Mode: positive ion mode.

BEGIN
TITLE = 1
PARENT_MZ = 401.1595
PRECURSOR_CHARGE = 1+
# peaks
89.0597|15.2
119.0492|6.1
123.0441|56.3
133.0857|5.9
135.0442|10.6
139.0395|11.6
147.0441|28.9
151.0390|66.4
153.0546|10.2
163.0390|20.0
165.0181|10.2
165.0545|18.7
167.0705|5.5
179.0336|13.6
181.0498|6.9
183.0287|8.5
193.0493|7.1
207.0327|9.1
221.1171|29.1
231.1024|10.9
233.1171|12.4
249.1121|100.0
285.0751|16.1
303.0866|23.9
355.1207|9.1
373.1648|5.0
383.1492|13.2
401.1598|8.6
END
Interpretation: Likely formula C22H24O7 ([M+H]+, ion C22H25O7+). Class: Flavonoids. (p = 0.92). RT 223 s.
Ranked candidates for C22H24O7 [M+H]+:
CCCCCC1C(=O)Oc2cc(O)c3c(c21)OC(c1ccc(O)c(O)c1)C(O)C3 0.49
not listed 0.51

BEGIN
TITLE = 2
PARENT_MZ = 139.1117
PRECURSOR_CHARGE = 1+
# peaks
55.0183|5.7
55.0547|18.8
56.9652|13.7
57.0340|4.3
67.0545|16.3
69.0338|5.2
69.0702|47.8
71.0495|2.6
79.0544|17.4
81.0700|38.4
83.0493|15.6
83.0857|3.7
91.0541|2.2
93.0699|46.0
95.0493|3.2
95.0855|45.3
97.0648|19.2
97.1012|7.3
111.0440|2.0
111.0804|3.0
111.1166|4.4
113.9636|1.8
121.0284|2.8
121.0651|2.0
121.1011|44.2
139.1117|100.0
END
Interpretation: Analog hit: 10-Hydroxydecanoic acid | O=C(O)CCCCCCCCCO | [M+H-2H2O]+ | delta -14.0157 | -CH2. Ion formula C9H15O+. The formula is firmer than the structure. RT 224 s.

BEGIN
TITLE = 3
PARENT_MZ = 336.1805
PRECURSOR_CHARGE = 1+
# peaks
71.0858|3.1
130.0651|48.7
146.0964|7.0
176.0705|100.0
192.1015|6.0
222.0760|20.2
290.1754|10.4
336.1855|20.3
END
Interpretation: Likely formula C18H25NO5 ([M+H]+, ion C18H26NO5+). Class: Carboxylic acids and derivatives. (p = 0.99). RT 228 s.
Ranked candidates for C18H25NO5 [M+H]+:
CCCCCC(=O)CC(NC(Cc1ccccc1)C(=O)O)C(=O)O (in silico) 0.17
not listed 0.83

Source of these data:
Source given for the study: environmental samples
MS platform: Q Exactive
Method: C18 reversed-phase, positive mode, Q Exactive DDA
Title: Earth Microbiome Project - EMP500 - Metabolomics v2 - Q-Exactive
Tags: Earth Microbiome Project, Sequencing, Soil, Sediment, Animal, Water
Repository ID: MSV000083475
